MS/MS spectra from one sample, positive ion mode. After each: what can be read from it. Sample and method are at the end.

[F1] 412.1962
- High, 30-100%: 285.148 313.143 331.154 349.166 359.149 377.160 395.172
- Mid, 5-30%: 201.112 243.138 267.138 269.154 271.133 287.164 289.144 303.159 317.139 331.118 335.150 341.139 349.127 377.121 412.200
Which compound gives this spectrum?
Likely formula C20H26O8 ([M+NH4]+, ion C20H30NO8+). tR 5.7 min.
Fragment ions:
- 201.112 C10H17O4+
- 269.154 C18H21O2+
- 271.133 C17H19O3+
- 285.148 C18H21O3+
- 287.164 C18H23O3+
- 289.144 C17H21O4+
- 303.159 C18H23O4+
- 317.139 C18H21O5+ loss of C2H9NO3
- 331.118 C18H19O6+ loss of C2H11NO2
- 331.154 C19H23O5+ loss of CH7NO3
- 335.150 C18H23O6+ loss of C2H7NO2
- 341.139 C20H21O5+ loss of H9NO3
- 349.166 C19H25O6+ loss of CH5NO2
- 359.149 C20H23O6+ loss of 2 H2O + NH3
- 377.160 C20H25O7+ loss of H2O + NH3
- 395.172 C20H27O8+ loss of NH3
- 412.200 C20H30NO8+ (precursor)

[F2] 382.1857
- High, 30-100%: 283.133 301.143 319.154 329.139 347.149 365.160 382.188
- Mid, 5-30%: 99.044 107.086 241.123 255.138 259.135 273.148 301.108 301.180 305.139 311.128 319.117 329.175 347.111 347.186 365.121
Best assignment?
Likely formula C19H24O7 ([M+NH4]+, ion C19H28NO7+). tR 5.8 min.
Fragment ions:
- 99.044 C5H7O2+
- 107.086 C8H11+
- 241.123 C16H17O2+
- 255.138 C17H19O2+
- 283.133 C18H19O3+ loss of CH9NO4
- 301.108 C17H17O5+ loss of C2H11NO2
- 305.139 C17H21O5+ loss of C2H7NO2
- 311.128 C19H19O4+ loss of H9NO3
- 319.154 C18H23O5+ loss of CH5NO2
- 329.139 C19H21O5+ loss of 2 H2O + NH3
- 347.149 C19H23O6+ loss of H2O + NH3
- 365.160 C19H25O7+ loss of NH3
- 382.188 C19H28NO7+ (precursor)

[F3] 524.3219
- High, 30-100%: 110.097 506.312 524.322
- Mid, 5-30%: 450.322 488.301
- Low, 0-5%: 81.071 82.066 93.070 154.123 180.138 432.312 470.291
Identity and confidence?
Ion formula C28H46NO8+; adduct and structure open. tR 5.7 min.
Fragment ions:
- 93.070 C7H9+
- 110.097 C7H12N+
- 154.123 C9H16NO+
- 180.138 C11H18NO+
- 450.322 C26H44NO5+ loss of C2H2O3
- 488.301 C28H42NO6+ loss of 2 H2O
- 506.312 C28H44NO7+ loss of H2O
- 524.322 C28H46NO8+ (precursor)

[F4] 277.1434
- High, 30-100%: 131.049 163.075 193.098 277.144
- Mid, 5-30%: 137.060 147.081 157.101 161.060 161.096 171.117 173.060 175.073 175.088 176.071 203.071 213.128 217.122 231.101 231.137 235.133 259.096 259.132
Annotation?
Ion formula C16H21O4+; adduct and structure open. tR 5.7 min.
Fragment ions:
- 131.049 C9H7O+
- 137.060 C8H9O2+
- 147.081 C10H11O+
- 157.101 C12H13+
- 161.060 C10H9O2+
- 161.096 C11H13O+
- 163.075 C10H11O2+
- 171.117 C13H15+
- 173.060 C11H9O2+
- 203.071 C12H11O3+ loss of C4H10O
- 213.128 C15H17O+ loss of CH2O2 + H2O
- 217.122 C14H17O2+ loss of C2H4O2
- 235.133 C14H19O3+ loss of C2H2O
- 277.144 C16H21O4+ (precursor)

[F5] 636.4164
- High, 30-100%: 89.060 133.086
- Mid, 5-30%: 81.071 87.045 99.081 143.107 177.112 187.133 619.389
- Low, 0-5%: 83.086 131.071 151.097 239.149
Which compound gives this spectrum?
Likely formula C28H58O14 ([M+NH4]+, ion C28H62NO14+). tR 5.7 min.
Fragment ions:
- 81.071 C6H9+
- 87.045 C4H7O2+
- 89.060 C4H9O2+
- 99.081 C6H11O+
- 133.086 C6H13O3+
- 143.107 C8H15O2+
- 177.112 C8H17O4+
- 187.133 C10H19O3+

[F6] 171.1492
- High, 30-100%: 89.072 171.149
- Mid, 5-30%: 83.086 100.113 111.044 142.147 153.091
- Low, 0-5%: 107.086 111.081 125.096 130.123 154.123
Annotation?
Likely formula C9H18N2O ([M+H]+, ion C9H19N2O+). tR 5.8 min.
Possible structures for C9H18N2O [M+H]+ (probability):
- 0.09 2-amino-N-cyclohexylpropanamide, CC(N)C(=O)NC1CCCCC1
- 0.05 3-amino-N-cyclohexylpropanamide, NCCC(=O)NC1CCCCC1
- 0.04 3-(cyclohexylamino)propanamide, NC(=O)CCNC1CCCCC1
- 0.82 none of these
Fragment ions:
- 83.086 C6H11+ loss of C3H8N2O
- 89.072 C3H9N2O+ loss of C6H10
- 100.113 C6H14N+ loss of C3H5NO
- 107.086 C8H11+ loss of CH8N2O
- 125.096 C8H13O+ loss of CH6N2
- 171.149 C9H19N2O+ (precursor)

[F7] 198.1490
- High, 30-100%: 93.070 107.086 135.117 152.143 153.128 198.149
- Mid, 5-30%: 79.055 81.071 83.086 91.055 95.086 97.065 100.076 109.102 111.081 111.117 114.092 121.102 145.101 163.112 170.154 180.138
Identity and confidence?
Ion formula C11H20NO2+; adduct and structure open. tR 6.0 min.
Fragment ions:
- 79.055 C6H7+
- 81.071 C6H9+
- 83.086 C6H11+
- 91.055 C7H7+
- 93.070 C7H9+
- 95.086 C7H11+
- 97.065 C6H9O+
- 100.076 C5H10NO+ loss of C6H10O
- 107.086 C8H11+ loss of C3H9NO2
- 109.102 C8H13+ loss of C3H7NO2
- 111.081 C7H11O+ loss of C4H9NO
- 111.117 C8H15+ loss of C3H5NO2
- 114.092 C6H12NO+ loss of C5H8O
- 121.102 C9H13+ loss of C2H7NO2
- 135.117 C10H15+ loss of CH5NO2
- 145.101 C11H13+ loss of 2 H2O + NH3
- 152.143 C10H18N+ loss of CH2O2
- 153.128 C10H17O+ loss of CH3NO
- 163.112 C11H15O+ loss of H2O + NH3
- 170.154 C10H20NO+ loss of CO
- 180.138 C11H18NO+ loss of H2O
- 198.149 C11H20NO2+ (precursor)

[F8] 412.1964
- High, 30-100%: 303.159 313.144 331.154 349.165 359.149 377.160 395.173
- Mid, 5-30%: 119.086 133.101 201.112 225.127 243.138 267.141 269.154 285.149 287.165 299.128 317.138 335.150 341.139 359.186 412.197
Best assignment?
Likely formula C20H26O8 ([M+NH4]+, ion C20H30NO8+). tR 5.8 min.
Fragment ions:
- 119.086 C9H11+
- 133.101 C10H13+
- 201.112 C10H17O4+
- 225.127 C16H17O+
- 243.138 C16H19O2+
- 269.154 C18H21O2+
- 285.149 C18H21O3+
- 287.165 C18H23O3+
- 299.128 C18H19O4+
- 303.159 C18H23O4+
- 313.144 C19H21O4+ loss of CH9NO4
- 317.138 C18H21O5+ loss of C2H9NO3
- 331.154 C19H23O5+ loss of CH7NO3
- 335.150 C18H23O6+ loss of C2H7NO2
- 341.139 C20H21O5+ loss of H9NO3
- 349.165 C19H25O6+ loss of CH5NO2
- 359.149 C20H23O6+ loss of 2 H2O + NH3
- 377.160 C20H25O7+ loss of H2O + NH3
- 412.197 C20H30NO8+ (precursor)

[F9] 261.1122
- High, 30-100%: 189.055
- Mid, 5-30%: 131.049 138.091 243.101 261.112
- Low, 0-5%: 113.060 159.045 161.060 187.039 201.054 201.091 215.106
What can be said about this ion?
Ion formula C15H17O4+; adduct and structure open. Likely class: Coumarins and derivatives. tR 5.9 min.
Fragment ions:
- 131.049 C9H7O+
- 189.055 C11H9O3+ loss of C4H8O
- 201.091 C13H13O2+ loss of C2H4O2
- 215.106 C14H15O2+ loss of CH2O2
- 261.112 C15H17O4+ (precursor)

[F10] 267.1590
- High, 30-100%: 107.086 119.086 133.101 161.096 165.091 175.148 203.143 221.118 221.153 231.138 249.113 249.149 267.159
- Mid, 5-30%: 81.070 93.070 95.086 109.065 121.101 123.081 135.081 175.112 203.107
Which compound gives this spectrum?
Ion formula C15H23O4+; adduct and structure open. tR 5.9 min.
Fragment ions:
- 81.070 C6H9+
- 93.070 C7H9+
- 95.086 C7H11+
- 107.086 C8H11+
- 109.065 C7H9O+
- 119.086 C9H11+
- 121.101 C9H13+
- 123.081 C8H11O+
- 133.101 C10H13+
- 135.081 C9H11O+
- 161.096 C11H13O+
- 165.091 C10H13O2+
- 175.112 C12H15O+ loss of C3H8O3
- 175.148 C13H19+ loss of C2H4O4
- 203.107 C13H15O2+ loss of C2H8O2
- 203.143 C14H19O+ loss of CH2O2 + H2O
- 221.118 C13H17O3+ loss of C2H6O
- 231.138 C15H19O2+ loss of 2 H2O
- 249.149 C15H21O3+ loss of H2O
- 267.159 C15H23O4+ (precursor)

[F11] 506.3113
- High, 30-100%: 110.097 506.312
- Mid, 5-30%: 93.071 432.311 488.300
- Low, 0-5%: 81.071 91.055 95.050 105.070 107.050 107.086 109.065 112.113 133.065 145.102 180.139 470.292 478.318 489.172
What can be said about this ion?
Tentative composition C28H44NO7+. tR 5.9 min.
Fragment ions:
- 81.071 C6H9+
- 91.055 C7H7+
- 93.071 C7H9+
- 95.050 C6H7O+
- 110.097 C7H12N+
- 180.139 C11H18NO+
- 432.311 C26H42NO4+ loss of C2H2O3
- 506.312 C28H44NO7+ (precursor)

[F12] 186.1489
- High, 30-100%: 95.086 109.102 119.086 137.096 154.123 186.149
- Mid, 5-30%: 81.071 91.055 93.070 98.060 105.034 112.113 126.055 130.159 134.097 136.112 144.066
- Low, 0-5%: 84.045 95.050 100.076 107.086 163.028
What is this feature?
Ion formula C10H20NO2+; adduct and structure open. tR 6.0 min.
Fragment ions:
- 81.071 C6H9+
- 84.045 C4H6NO+
- 91.055 C7H7+ loss of C3H13NO2
- 93.070 C7H9+ loss of C3H11NO2
- 95.050 C6H7O+ loss of C4H13NO
- 95.086 C7H11+ loss of C3H9NO2
- 98.060 C5H8NO+ loss of C5H12O
- 100.076 C5H10NO+ loss of C5H10O
- 107.086 C8H11+ loss of C2H9NO2
- 109.102 C8H13+ loss of C2H7NO2
- 112.113 C7H14N+ loss of C3H6O2
- 119.086 C9H11+ loss of CH9NO2
- 130.159 C8H20N+ loss of C2O2
- 134.097 C9H12N+ loss of CH8O2
- 136.112 C9H14N+ loss of CH6O2
- 137.096 C9H13O+ loss of CH7NO
- 154.123 C9H16NO+ loss of CH4O
- 186.149 C10H20NO2+ (precursor)

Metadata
Source given for the study: environmental samples
Mass spectrometer: Q Exactive
Preparation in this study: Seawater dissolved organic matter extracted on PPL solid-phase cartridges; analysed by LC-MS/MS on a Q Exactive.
Setting: coastal survey (SMART)
Extract: PPL solid phase extraction
Material: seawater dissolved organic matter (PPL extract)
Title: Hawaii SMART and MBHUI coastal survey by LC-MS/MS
Keywords: DOM, Hawaii, Non-targeted LC-MS/MS
